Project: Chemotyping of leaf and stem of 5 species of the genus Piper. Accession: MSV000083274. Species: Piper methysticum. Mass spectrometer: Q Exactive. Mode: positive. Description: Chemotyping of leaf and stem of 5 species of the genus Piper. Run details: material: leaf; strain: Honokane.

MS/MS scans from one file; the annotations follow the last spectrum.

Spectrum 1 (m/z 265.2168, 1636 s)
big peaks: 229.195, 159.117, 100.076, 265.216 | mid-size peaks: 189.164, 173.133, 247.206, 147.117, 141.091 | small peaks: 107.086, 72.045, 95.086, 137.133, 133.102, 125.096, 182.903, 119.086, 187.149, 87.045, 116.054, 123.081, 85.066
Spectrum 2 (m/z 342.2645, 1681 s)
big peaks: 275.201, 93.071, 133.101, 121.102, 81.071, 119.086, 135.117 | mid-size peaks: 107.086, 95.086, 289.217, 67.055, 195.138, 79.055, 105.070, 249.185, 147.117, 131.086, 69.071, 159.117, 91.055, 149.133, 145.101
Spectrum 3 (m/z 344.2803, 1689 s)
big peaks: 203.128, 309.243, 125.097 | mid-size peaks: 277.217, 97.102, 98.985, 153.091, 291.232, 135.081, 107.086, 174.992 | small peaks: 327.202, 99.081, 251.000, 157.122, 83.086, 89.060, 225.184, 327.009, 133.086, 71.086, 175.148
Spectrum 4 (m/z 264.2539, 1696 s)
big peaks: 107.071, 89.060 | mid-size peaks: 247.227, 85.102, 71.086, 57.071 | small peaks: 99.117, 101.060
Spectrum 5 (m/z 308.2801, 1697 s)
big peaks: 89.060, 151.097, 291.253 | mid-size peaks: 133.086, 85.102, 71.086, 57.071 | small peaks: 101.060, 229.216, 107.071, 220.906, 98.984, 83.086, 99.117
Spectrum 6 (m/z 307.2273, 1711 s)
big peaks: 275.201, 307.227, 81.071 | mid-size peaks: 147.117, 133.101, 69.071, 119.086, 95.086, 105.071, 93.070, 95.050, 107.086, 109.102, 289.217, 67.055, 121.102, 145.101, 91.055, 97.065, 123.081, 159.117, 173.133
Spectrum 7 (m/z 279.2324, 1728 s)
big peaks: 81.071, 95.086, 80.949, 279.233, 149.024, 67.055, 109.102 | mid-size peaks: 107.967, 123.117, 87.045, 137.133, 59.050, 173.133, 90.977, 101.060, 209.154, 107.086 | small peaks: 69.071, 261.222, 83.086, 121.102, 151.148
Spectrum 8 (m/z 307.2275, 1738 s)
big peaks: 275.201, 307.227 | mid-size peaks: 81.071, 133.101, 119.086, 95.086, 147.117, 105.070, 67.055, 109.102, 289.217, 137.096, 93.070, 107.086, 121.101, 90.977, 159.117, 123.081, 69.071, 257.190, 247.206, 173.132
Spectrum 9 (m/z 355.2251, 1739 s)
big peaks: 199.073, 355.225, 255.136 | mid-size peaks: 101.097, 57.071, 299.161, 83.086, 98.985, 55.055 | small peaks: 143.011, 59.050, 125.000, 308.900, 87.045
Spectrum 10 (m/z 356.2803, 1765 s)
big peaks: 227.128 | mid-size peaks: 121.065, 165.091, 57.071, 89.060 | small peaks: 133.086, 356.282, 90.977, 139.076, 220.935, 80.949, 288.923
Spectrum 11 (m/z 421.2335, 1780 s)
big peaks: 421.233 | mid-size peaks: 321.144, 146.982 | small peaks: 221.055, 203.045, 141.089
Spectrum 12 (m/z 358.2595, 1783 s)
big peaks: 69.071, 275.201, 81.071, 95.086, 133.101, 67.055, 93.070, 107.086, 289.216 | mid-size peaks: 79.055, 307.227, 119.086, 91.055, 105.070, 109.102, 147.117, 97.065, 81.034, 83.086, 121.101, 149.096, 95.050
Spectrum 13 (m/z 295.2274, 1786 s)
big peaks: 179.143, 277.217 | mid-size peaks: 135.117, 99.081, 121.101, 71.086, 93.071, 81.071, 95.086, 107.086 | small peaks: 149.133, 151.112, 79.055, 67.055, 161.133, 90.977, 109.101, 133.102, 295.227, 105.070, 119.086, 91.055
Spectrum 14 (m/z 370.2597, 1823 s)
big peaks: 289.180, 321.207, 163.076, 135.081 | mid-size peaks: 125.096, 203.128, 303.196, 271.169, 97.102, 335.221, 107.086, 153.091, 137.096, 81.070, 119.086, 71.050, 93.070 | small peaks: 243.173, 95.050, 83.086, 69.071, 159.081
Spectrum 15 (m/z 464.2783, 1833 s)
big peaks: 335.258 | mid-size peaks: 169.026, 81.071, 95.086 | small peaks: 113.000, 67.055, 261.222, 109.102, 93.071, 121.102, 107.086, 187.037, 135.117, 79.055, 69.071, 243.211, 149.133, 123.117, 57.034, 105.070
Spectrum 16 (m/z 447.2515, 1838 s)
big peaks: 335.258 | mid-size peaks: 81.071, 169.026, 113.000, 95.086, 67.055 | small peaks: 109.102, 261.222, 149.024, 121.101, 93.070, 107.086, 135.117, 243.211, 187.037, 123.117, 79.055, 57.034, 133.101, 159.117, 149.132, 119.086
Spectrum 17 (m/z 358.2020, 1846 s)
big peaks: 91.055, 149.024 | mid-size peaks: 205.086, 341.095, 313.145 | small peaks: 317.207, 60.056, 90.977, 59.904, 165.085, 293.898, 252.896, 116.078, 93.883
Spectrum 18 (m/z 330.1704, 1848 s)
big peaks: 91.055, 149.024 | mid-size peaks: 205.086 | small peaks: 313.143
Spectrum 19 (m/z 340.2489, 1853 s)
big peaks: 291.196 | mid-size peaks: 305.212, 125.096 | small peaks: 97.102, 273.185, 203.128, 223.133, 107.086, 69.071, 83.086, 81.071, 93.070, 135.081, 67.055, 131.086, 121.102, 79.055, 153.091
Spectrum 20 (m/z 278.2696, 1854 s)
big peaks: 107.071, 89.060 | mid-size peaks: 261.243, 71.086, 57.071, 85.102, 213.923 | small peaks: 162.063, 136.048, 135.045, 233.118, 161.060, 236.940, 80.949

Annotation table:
1 (265.2168): Ion formula C17H29O2+; adduct and structure open.
Fragment ions: 265.216: precursor; 247.206: C17H27O+ (loss of H2O); 229.195: C17H25+ (loss of 2 H2O); 189.164: C14H21+ (loss of C3H8O2); 187.149: C14H19+ (loss of C3H10O2); 147.117: C11H15+; 141.091: C8H13O2+; 137.133: C10H17+; 133.102: C10H13+; 125.096: C8H13O+; 119.086: C9H11+; 107.086: C8H11+; 95.086: C7H11+; 87.045: C4H7O2+
2 (342.2645): Ion C19H36NO4+, likely [M+NH4]+ of C19H32O4; structure open.
Fragment ions: 289.217: C19H29O2+ (loss of 2 H2O + NH3); 275.201: C18H27O2+ (loss of CH9NO2); 249.185: C16H25O2+ (loss of C3H11NO2); 195.138: C12H19O2+; 159.117: C12H15+; 149.133: C11H17+; 147.117: C11H15+; 145.101: C11H13+; 135.117: C10H15+; 133.101: C10H13+; 131.086: C10H11+; 121.102: C9H13+; 119.086: C9H11+; 107.086: C8H11+; 105.070: C8H9+; 95.086: C7H11+; 93.071: C7H9+; 91.055: C7H7+; 81.071: C6H9+; 79.055: C6H7+; 69.071: C5H9+; 67.055: C5H7+
3 (344.2803): Ion formula C19H38NO4+; adduct and structure open. Estimated probability 1.00.
Fragment ions: 309.243: C19H33O3+ (loss of H2O + NH3); 291.232: C19H31O2+ (loss of 2 H2O + NH3); 277.217: C18H29O2+ (loss of CH9NO2); 225.184: C14H25O2+; 203.128: C10H19O4+; 157.122: C9H17O2+; 153.091: C9H13O2+; 135.081: C9H11O+; 125.097: C8H13O+; 107.086: C8H11+; 99.081: C6H11O+; 97.102: C7H13+; 83.086: C6H11+; 71.086: C5H11+
4 (264.2539): Ion C14H34NO3+, likely [M+NH4]+ of C14H30O3; structure open.
Chance of each structure for C14H30O3 [M+NH4]+: 2-(2-decoxyethoxy)ethanol, CCCCCCCCCCOCCOCCO (24%); 2-[2-(8-methylnonoxy)ethoxy]ethanol, CC(C)CCCCCCCOCCOCCO (8%); 2-[2-(7-methylnonoxy)ethoxy]ethanol, CCC(C)CCCCCCOCCOCCO (4%); none of these (64%)
Fragment ions: 247.227: C14H31O3+ (loss of NH3); 107.071: C4H11O3+; 85.102: C6H13+; 71.086: C5H11+; 57.071: C4H9+
5 (308.2801): Ion C16H38NO4+, likely [M+NH4]+ of C16H34O4; structure open. Estimated probability 0.96.
Chance of each structure for C16H34O4 [M+NH4]+: 2-[2-(2-decoxyethoxy)ethoxy]ethanol, CCCCCCCCCCOCCOCCOCCO (49%); 2-[2-[2-(8-methylnonoxy)ethoxy]ethoxy]ethanol, CC(C)CCCCCCCOCCOCCOCCO (14%); 2-[2-[2-(3-methylnonoxy)ethoxy]ethoxy]ethanol, CCCCCCC(C)CCOCCOCCOCCO (6%); 2-[2-[2-(7-methylnonoxy)ethoxy]ethoxy]ethanol, CCC(C)CCCCCCOCCOCCOCCO (4%); none of these (27%)
Fragment ions: 291.253: C16H35O4+ (loss of NH3); 229.216: C14H29O2+ (loss of C2H9NO2); 151.097: C6H15O4+; 107.071: C4H11O3+; 101.060: C5H9O2+; 85.102: C6H13+; 71.086: C5H11+; 57.071: C4H9+
6 (307.2273): Ion formula C19H31O3+; adduct and structure open.
Fragment ions: 307.227: precursor; 289.217: C19H29O2+ (loss of H2O); 275.201: C18H27O2+ (loss of CH4O); 173.133: C13H17+; 159.117: C12H15+; 147.117: C11H15+; 145.101: C11H13+; 133.101: C10H13+; 123.081: C8H11O+; 121.102: C9H13+; 119.086: C9H11+; 109.102: C8H13+; 107.086: C8H11+; 105.071: C8H9+; 97.065: C6H9O+; 95.086: C7H11+; 95.050: C6H7O+; 93.070: C7H9+; 91.055: C7H7+; 81.071: C6H9+; 69.071: C5H9+; 67.055: C5H7+
7 (279.2324): Ion formula C18H31O2+; adduct and structure open.
Fragment ions: 279.233: precursor; 261.222: C18H29O+ (loss of H2O); 209.154: C13H21O2+ (loss of C5H10); 151.148: C11H19+; 137.133: C10H17+; 123.117: C9H15+; 121.102: C9H13+; 109.102: C8H13+; 107.086: C8H11+; 101.060: C5H9O2+; 95.086: C7H11+; 87.045: C4H7O2+; 83.086: C6H11+; 81.071: C6H9+; 69.071: C5H9+; 67.055: C5H7+; 59.050: C3H7O+
8 (307.2275): Ion formula C19H31O3+; adduct and structure open. Estimated probability 1.00.
Fragment ions: 307.227: precursor; 289.217: C19H29O2+ (loss of H2O); 275.201: C18H27O2+ (loss of CH4O); 257.190: C18H25O+ (loss of CH6O2); 247.206: C17H27O+ (loss of C2H4O2); 173.132: C13H17+; 159.117: C12H15+; 147.117: C11H15+; 137.096: C9H13O+; 133.101: C10H13+; 123.081: C8H11O+; 121.101: C9H13+; 119.086: C9H11+; 109.102: C8H13+; 107.086: C8H11+; 105.070: C8H9+; 95.086: C7H11+; 93.070: C7H9+; 81.071: C6H9+; 69.071: C5H9+; 67.055: C5H7+
9 (355.2251): Ion C16H36O6P+, likely [M+H]+ of C16H35O6P; structure open. Likely class: Organic phosphoric acids and derivatives. Estimated probability 0.98.
Chance of each structure for C16H35O6P [M+H]+: CCCCOCCOP(=O)(OCCCC)OCCOCCCC (in silico) (22%); none of these (78%)
Fragment ions: 355.225: precursor; 299.161: C12H28O6P+ (loss of C4H8); 255.136: C10H24O5P+; 199.073: C6H16O5P+; 143.011: C2H8O5P+; 125.000: C2H6O4P+; 101.097: C6H13O+; 98.985: H4O4P+; 83.086: C6H11+; 59.050: C3H7O+; 57.071: C4H9+; 55.055: C4H7+
10 (356.2803): Ion formula C20H38NO4+; adduct and structure open. Estimated probability 1.00.
Fragment ions: 356.282: precursor; 227.128: C12H19O4+; 165.091: C10H13O2+; 121.065: C8H9O+; 57.071: C4H9+
11 (421.2335): Ion C18H39NaO7P+, likely [M+Na]+ of C18H39O7P; structure open. Estimated probability 1.00.
Chance of each structure for C18H39O7P [M+Na]+: Tri(butoxyethyl)phosphate, CCCCOCCOP(=O)(OCCOCCCC)OCCOCCCC (17%); none of these (83%)
Fragment ions: 421.233: precursor; 321.144: C12H27NaO6P+; 221.055: C6H15NaO5P+; 203.045: C6H13NaO4P+; 146.982: C2H5NaO4P+; 141.089: C6H14NaO2+
12 (358.2595): Ion formula C19H36NO5+; adduct and structure open. Estimated probability 1.00.
Fragment ions: 275.201: C18H27O2+ (loss of CH9NO3); 149.096: C10H13O+; 147.117: C11H15+; 133.101: C10H13+; 121.101: C9H13+; 119.086: C9H11+; 109.102: C8H13+; 107.086: C8H11+; 105.070: C8H9+; 97.065: C6H9O+; 95.086: C7H11+; 95.050: C6H7O+; 93.070: C7H9+; 91.055: C7H7+; 83.086: C6H11+; 81.071: C6H9+; 81.034: C5H5O+; 79.055: C6H7+; 69.071: C5H9+; 67.055: C5H7+
13 (295.2274): Ion C18H31O3+, likely [M+H]+ of C18H30O3; structure open.
Fragment ions: 295.227: precursor; 277.217: C18H29O2+ (loss of H2O); 179.143: C12H19O+; 161.133: C12H17+; 151.112: C10H15O+; 149.133: C11H17+; 135.117: C10H15+; 133.102: C10H13+; 121.101: C9H13+; 119.086: C9H11+; 109.101: C8H13+; 107.086: C8H11+; 105.070: C8H9+; 99.081: C6H11O+; 95.086: C7H11+; 93.071: C7H9+; 91.055: C7H7+; 81.071: C6H9+; 79.055: C6H7+; 71.086: C5H11+; 67.055: C5H7+
14 (370.2597): Ion formula C20H36NO5+; adduct and structure open. Estimated probability 0.99.
Fragment ions: 335.221: C20H31O4+ (loss of H2O + NH3); 321.207: C19H29O4+ (loss of CH7NO); 303.196: C19H27O3+ (loss of CH9NO2); 289.180: C18H25O3+ (loss of C2H11NO2); 271.169: C18H23O2+ (loss of C2H13NO3); 203.128: C10H19O4+; 163.076: C10H11O2+; 159.081: C11H11O+; 153.091: C9H13O2+; 137.096: C9H13O+; 135.081: C9H11O+; 125.096: C8H13O+; 119.086: C9H11+; 107.086: C8H11+; 97.102: C7H13+; 95.050: C6H7O+; 93.070: C7H9+; 83.086: C6H11+; 81.070: C6H9+; 71.050: C4H7O+; 69.071: C5H9+
15 (464.2783): Ion formula C22H43NO7P+; adduct and structure open.
Fragment ions: 335.258: C21H35O3+; 261.222: C18H29O+; 169.026: C4H10O5P+; 121.102: C9H13+; 113.000: CH6O4P+; 109.102: C8H13+; 107.086: C8H11+; 95.086: C7H11+; 93.071: C7H9+; 81.071: C6H9+; 67.055: C5H7+
16 (447.2515): Ion C22H40O7P+, likely [M+H]+ of C22H39O7P; structure open. Estimated probability 0.96.
Chance of each structure for C22H39O7P [M+H]+: CCC=CCC=CCC=CCCCCCCCC(=O)OCC(O)COP(=O)(O)OC (in silico) (11%); CCC=CCC=CCC=CCCCCCCCC(=O)OC(CO)COP(=O)(O)OC (in silico) (4%); none of these (85%)
Fragment ions: 335.258: C21H35O3+; 261.222: C18H29O+; 243.211: C18H27+; 187.037: C4H12O6P+; 169.026: C4H10O5P+; 149.024: C8H5O3+; 135.117: C10H15+; 123.117: C9H15+; 121.101: C9H13+; 113.000: CH6O4P+; 109.102: C8H13+; 107.086: C8H11+; 95.086: C7H11+; 93.070: C7H9+; 81.071: C6H9+; 67.055: C5H7+
17 (358.2020): Ion C21H28NO4+, likely [M+NH4]+ of C21H24O4; structure open.
Chance of each structure for C21H24O4 [M+NH4]+: 1-O-butyl 2-O-(1-phenylpropyl) benzene-1,2-dicarboxylate, CCCCOC(=O)c1ccccc1C(=O)OC(CC)c1ccccc1 (11%); 1-O-butyl 2-O-(3-phenylpropyl) benzene-1,2-dicarboxylate, CCCCOC(=O)c1ccccc1C(=O)OCCCc1ccccc1 (6%); 1-O-butyl 3-O-(3-phenylpropyl) benzene-1,3-dicarboxylate, CCCCOC(=O)c1cccc(C(=O)OCCCc2ccccc2)c1 (3%); none of these (80%)
Fragment ions: 205.086: C12H13O3+; 149.024: C8H5O3+; 91.055: C7H7+
18 (330.1704): Ion formula C19H24NO4+; adduct and structure open.
Fragment ions: 205.086: C12H13O3+; 149.024: C8H5O3+; 91.055: C7H7+
19 (340.2489): Ion formula C19H34NO4+; adduct and structure open. Estimated probability 0.99.
Fragment ions: 305.212: C19H29O3+ (loss of H2O + NH3); 291.196: C18H27O3+ (loss of CH7NO); 273.185: C18H25O2+ (loss of CH9NO2); 223.133: C13H19O3+; 203.128: C10H19O4+; 125.096: C8H13O+; 107.086: C8H11+; 97.102: C7H13+; 69.071: C5H9+
20 (278.2696): Ion C15H36NO3+, likely [M+NH4]+ of C15H32O3; structure open.
Chance of each structure for C15H32O3 [M+NH4]+: 2-(2-undecoxyethoxy)ethanol, CCCCCCCCCCCOCCOCCO (40%); 2-[2-(9-methyldecoxy)ethoxy]ethanol, CC(C)CCCCCCCCOCCOCCO (5%); none of these (55%)
Fragment ions: 261.243: C15H33O3+ (loss of NH3); 107.071: C4H11O3+; 85.102: C6H13+; 71.086: C5H11+; 57.071: C4H9+
